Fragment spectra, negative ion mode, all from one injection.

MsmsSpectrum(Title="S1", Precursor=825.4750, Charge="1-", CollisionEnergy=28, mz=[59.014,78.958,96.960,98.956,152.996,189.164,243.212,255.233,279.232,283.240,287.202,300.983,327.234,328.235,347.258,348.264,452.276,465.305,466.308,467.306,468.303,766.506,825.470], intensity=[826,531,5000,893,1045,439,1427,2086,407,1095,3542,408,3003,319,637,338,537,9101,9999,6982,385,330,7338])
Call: PG 19:5_22:6, C47H71O10P, [M-H]-; phosphatidylglycerol (or its isomer BMP) by its class-specific fragments. Double-bond positions are not determined. Elutes at 7.1 min.
Annotated peaks: m/z 825.470 precursor | m/z 327.234 C22H31O2- | m/z 287.202 C19H27O2- | m/z 279.232 C18H31O2- | m/z 255.233 C16H31O2- | m/z 243.212 C18H27- | m/z 152.996 C3H6O5P- | m/z 78.958 O3P- | m/z 59.014 C2H3O2-

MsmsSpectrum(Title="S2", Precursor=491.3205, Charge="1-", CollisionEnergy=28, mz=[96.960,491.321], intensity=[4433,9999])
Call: C29H47O4S-; most likely C29H48O4S as [M-H]-. No structure assigned. (p = 0.93). Elutes at 7.1 min.
Structure candidates for C29H48O4S [M-H]-, most likely first: 0.10 Hymenosulfate, CC(=CC(C)C1CCC2C3CC=C4CC(OS(=O)(=O)O)CCC4(C)C3CCC12C)C(C)C(C)C | 0.90 other
Annotated peaks: m/z 491.321 precursor | m/z 96.960 HO4S-

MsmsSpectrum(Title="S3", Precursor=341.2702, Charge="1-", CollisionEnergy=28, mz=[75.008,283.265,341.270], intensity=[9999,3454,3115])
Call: C20H37O4-; most likely C20H38O4 as [M-H]-. No structure assigned. (p = 0.99). Elutes at 7.2 min.
Structure candidates for C20H38O4 [M-H]-, most likely first: 0.09 FAHFA 18:0/2:0, CCCCCCCCCCCCCCCCCC(=O)OCC(=O)O | 0.04 (2-hydroxyacetyl) octadecanoate, CCCCCCCCCCCCCCCCCC(=O)OC(=O)CO | 0.87 other
Annotated peaks: m/z 341.270 precursor | m/z 283.265 C18H35O2- loss of C2H2O2 | m/z 75.008 C2H3O3-

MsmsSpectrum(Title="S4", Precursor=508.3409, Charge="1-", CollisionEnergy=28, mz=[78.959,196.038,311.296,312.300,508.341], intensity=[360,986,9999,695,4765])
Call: Fragments are those of a lysophosphatidylethanolamine. Mass fits LPE 20:0, C25H52NO7P, as [M-H]-. Branching and the place of the chain on the backbone are not determined. Elutes at 7.2 min.
Annotated peaks: m/z 508.341 precursor | m/z 311.296 C20H39O2- | m/z 196.038 C5H11NO5P-

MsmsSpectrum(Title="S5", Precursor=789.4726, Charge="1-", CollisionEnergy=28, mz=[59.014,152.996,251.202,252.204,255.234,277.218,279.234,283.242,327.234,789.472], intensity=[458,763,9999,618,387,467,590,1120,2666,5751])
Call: Lipid: PG 16:2_22:6 (C44H71O10P, [M-H]-). Elutes at 7.2 min.
Annotated peaks: m/z 789.472 precursor | m/z 327.234 C22H31O2- | m/z 279.234 C18H31O2- | m/z 277.218 C18H29O2- | m/z 251.202 C16H27O2- | m/z 152.996 C3H6O5P- | m/z 59.014 C2H3O2-

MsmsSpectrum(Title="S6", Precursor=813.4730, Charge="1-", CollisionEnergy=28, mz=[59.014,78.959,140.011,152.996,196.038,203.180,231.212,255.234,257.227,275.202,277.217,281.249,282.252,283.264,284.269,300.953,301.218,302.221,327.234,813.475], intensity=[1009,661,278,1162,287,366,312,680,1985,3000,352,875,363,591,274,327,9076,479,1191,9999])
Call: PG 20:5_20:5, C46H71O10P, [M-H]-; phosphatidylglycerol (or its isomer BMP) by its class-specific fragments. Chain lengths come from the fragments; sn-positions and double-bond positions are open. Elutes at 7.1 min.
Annotated peaks: m/z 813.475 precursor | m/z 327.234 C22H31O2- | m/z 301.218 C20H29O2- | m/z 283.264 C18H35O2- | m/z 281.249 C18H33O2- | m/z 275.202 C18H27O2- | m/z 257.227 C19H29- | m/z 255.234 C16H31O2- | m/z 203.180 C15H23- | m/z 152.996 C3H6O5P- | m/z 78.959 O3P- | m/z 59.014 C2H3O2-

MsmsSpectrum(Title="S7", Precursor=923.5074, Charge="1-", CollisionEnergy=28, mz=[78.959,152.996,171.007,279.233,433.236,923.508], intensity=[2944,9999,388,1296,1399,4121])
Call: C45H82O15P2, [M-H]-: *OCC(O)COP(=O)(O)OCC(O)COP(=O)(O)OCC(O)CO* with * = 2 chains, 36:4 in total or an isomer (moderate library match). Elutes at 7.3 min.
Annotated peaks: m/z 923.508 precursor | m/z 433.236 C21H38O7P- | m/z 279.233 C18H31O2- | m/z 171.007 C3H8O6P- | m/z 152.996 C3H6O5P- | m/z 78.959 O3P-

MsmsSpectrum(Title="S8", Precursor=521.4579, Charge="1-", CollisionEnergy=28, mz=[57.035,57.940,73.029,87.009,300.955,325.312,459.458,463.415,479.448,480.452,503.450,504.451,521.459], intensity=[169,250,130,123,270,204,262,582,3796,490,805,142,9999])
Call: Composition C33H61O4-; not identified further. (p = 0.98). Elutes at 7.3 min.
Annotated peaks: m/z 521.459 precursor | m/z 503.450 C33H59O3- loss of H2O | m/z 479.448 C31H59O3- loss of C2H2O | m/z 463.415 C30H55O3- loss of C3H6O | m/z 459.458 C32H59O- loss of CH2O3 | m/z 325.312 C21H41O2- | m/z 57.035 C3H5O-

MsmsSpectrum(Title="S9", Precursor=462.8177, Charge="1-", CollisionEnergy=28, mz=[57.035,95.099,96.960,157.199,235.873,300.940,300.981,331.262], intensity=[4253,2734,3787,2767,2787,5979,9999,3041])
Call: Not annotated. Elutes at 7.1 min.

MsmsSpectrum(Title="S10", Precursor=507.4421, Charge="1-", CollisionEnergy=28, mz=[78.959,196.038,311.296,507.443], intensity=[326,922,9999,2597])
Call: C32H59O4-; most likely C32H60O4 as [M-H]-. No structure assigned. (p = 0.97). Elutes at 7.2 min.
Structure candidates for C32H60O4 [M-H]-, most likely first: 0.19 CCCCCCC=CCC(CC(=O)O)OC(=O)CCCCCCCCCCCCCCCCCCC (in silico) | 0.04 CCCCCCCCCCCCCCCCCCCC(=O)OC(CCCC=CC(=O)O)CCCCC (in silico) | 0.77 other
Annotated peaks: m/z 507.443 precursor | m/z 311.296 C20H39O2-

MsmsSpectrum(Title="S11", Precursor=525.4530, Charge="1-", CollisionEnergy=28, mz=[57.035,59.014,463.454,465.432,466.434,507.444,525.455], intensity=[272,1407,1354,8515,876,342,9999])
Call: Composition C32H61O5-; not identified further. (p = 0.99). Elutes at 7.1 min.
Annotated peaks: m/z 525.455 precursor | m/z 507.444 C32H59O4- loss of H2O | m/z 465.432 C30H57O3- loss of C2H4O2 | m/z 463.454 C31H59O2- loss of CH2O3 | m/z 59.014 C2H3O2-

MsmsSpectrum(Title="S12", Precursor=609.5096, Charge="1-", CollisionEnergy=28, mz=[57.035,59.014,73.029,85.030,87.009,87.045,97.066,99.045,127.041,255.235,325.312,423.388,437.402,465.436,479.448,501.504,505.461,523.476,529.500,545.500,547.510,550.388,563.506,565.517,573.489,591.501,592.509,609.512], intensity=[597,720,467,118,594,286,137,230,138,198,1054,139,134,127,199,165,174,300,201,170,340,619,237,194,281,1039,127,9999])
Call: Composition C37H69O6-; not identified further. (p = 0.95). Elutes at 7.2 min.
Annotated peaks: m/z 609.512 precursor | m/z 592.509 C37H68O5-• | m/z 591.501 C37H67O5- loss of H2O | m/z 573.489 C37H65O4- loss of 2 H2O | m/z 563.506 C36H67O4- loss of CH2O2 | m/z 547.510 C36H67O3- loss of CH2O3 | m/z 529.500 C36H65O2- loss of CH4O4 | m/z 523.476 C33H63O4- loss of C4H6O2 | m/z 501.504 C35H65O- | m/z 479.448 C31H59O3- | m/z 437.402 C28H53O3- | m/z 325.312 C21H41O2- | m/z 127.041 C6H7O3- | m/z 99.045 C5H7O2- | m/z 97.066 C6H9O- | m/z 87.045 C4H7O2- | m/z 87.009 C3H3O3- | m/z 85.030 C4H5O2- | m/z 73.029 C3H5O2- | m/z 59.014 C2H3O2- | m/z 57.035 C3H5O-

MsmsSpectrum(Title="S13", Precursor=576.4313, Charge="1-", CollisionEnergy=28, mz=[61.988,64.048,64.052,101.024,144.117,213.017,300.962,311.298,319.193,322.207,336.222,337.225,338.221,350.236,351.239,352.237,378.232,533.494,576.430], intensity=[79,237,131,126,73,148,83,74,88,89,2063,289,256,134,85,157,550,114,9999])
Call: No confident match or formula. Elutes at 7.3 min.

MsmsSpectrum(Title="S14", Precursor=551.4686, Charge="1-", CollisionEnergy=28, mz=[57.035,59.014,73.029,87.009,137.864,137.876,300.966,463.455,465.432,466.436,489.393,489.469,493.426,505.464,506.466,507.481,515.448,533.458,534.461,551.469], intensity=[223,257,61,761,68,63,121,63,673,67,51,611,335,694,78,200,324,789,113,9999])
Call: Composition C34H63O5-; not identified further. (p = 0.99). Elutes at 7.2 min.
Annotated peaks: m/z 551.469 precursor | m/z 533.458 C34H61O4- loss of H2O | m/z 515.448 C34H59O3- loss of 2 H2O | m/z 505.464 C33H61O3- loss of CH2O2 | m/z 493.426 C31H57O4- loss of C3H6O | m/z 489.469 C33H61O2- loss of CH2O3 | m/z 465.432 C30H57O3- loss of C4H6O2 | m/z 87.009 C3H3O3- | m/z 73.029 C3H5O2- | m/z 59.014 C2H3O2- | m/z 57.035 C3H5O-

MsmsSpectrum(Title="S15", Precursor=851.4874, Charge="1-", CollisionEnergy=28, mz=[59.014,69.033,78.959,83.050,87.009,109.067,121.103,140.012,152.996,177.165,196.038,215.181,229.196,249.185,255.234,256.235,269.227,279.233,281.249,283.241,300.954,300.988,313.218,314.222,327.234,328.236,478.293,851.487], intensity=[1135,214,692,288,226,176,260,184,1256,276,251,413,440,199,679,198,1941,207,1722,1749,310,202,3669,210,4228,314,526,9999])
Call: Head-group and chain ions give phosphatidylglycerol (or its isomer BMP): PG 21:6_22:6, C49H73O10P, [M-H]-. Elutes at 7.2 min.
Annotated peaks: m/z 851.487 precursor | m/z 478.293 C27H42O7-• | m/z 327.234 C22H31O2- | m/z 313.218 C21H29O2- | m/z 281.249 C18H33O2- | m/z 279.233 C18H31O2- | m/z 269.227 C20H29- | m/z 255.234 C16H31O2- | m/z 249.185 C16H25O2- | m/z 229.196 C17H25- | m/z 215.181 C16H23- | m/z 177.165 C13H21- | m/z 152.996 C3H6O5P- | m/z 121.103 C9H13- | m/z 109.067 C7H9O- | m/z 87.009 C3H3O3- | m/z 83.050 C5H7O- | m/z 78.959 O3P- | m/z 59.014 C2H3O2-

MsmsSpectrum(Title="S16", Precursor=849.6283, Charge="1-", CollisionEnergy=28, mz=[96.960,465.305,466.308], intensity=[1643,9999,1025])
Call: Unknown. Elutes at 7.1 min.

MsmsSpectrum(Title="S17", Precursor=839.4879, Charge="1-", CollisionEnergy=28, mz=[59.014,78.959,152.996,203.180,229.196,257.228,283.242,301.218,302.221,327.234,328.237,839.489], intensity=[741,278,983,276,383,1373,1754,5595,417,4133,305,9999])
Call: [M-H]- of PG 20:5_22:6, C48H73O10P (rule-based lipid annotation). Elutes at 7.2 min.
Annotated peaks: m/z 839.489 precursor | m/z 327.234 C22H31O2- | m/z 301.218 C20H29O2- | m/z 257.228 C19H29- | m/z 229.196 C17H25- | m/z 203.180 C15H23- | m/z 152.996 C3H6O5P- | m/z 78.959 O3P- | m/z 59.014 C2H3O2-

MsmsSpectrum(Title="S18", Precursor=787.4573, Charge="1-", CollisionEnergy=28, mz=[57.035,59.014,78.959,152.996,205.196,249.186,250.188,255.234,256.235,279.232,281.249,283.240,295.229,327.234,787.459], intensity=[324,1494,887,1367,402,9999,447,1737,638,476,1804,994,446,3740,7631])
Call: [M-H]- of PG 16:3_22:6, C44H69O10P (rule-based lipid annotation). Elutes at 7.1 min.
Annotated peaks: m/z 787.459 precursor | m/z 327.234 C22H31O2- | m/z 295.229 C18H31O3- | m/z 281.249 C18H33O2- | m/z 255.234 C16H31O2- | m/z 249.186 C16H25O2- | m/z 205.196 C15H25- | m/z 152.996 C3H6O5P- | m/z 78.959 O3P- | m/z 59.014 C2H3O2-

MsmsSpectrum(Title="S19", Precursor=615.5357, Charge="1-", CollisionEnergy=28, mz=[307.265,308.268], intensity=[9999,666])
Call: Composition C40H71O4-; not identified further. (p = 0.92). Elutes at 7.2 min.
Annotated peaks: m/z 307.265 C20H35O2-

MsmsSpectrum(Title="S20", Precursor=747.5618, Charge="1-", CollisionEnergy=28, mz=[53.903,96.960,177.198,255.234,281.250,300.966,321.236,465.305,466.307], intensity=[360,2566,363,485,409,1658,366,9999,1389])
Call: Not annotated. Elutes at 7.1 min.

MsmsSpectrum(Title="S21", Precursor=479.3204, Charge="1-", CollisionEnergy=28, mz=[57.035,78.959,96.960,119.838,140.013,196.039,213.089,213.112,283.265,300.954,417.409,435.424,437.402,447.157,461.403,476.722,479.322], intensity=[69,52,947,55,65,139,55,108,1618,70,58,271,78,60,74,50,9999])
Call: C28H47O4S-; most likely C28H48O4S as [M-H]-. No structure assigned. (p = 0.93). Elutes at 7.2 min.
Annotated peaks: m/z 479.322 precursor | m/z 283.265 C18H35O2- | m/z 96.960 HO4S- | m/z 57.035 C3H5O-

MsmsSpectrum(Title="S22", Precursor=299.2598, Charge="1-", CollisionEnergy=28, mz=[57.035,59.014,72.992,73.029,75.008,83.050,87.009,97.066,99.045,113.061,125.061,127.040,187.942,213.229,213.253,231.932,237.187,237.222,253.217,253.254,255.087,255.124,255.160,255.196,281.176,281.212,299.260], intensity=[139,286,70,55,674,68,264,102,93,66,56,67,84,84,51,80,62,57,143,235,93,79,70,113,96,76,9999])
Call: Composition C18H35O3-; not identified further. (p = 0.99). Elutes at 7.1 min.
Annotated peaks: m/z 299.260 precursor | m/z 255.196 C15H27O3- loss of C3H8 | m/z 253.254 C17H33O- loss of CH2O2 | m/z 253.217 C16H29O2- loss of C2H6O | m/z 237.222 C16H29O- loss of C2H6O2 | m/z 237.187 C15H25O2- loss of C3H10O | m/z 125.061 C7H9O2- | m/z 113.061 C6H9O2- | m/z 99.045 C5H7O2- | m/z 97.066 C6H9O- | m/z 87.009 C3H3O3- | m/z 83.050 C5H7O- | m/z 75.008 C2H3O3- | m/z 73.029 C3H5O2- | m/z 72.992 C2HO3- | m/z 59.014 C2H3O2- | m/z 57.035 C3H5O-

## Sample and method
Organism: Mus musculus
MS platform: Thermo Q Exactive HF hybrid Orbitrap
Sample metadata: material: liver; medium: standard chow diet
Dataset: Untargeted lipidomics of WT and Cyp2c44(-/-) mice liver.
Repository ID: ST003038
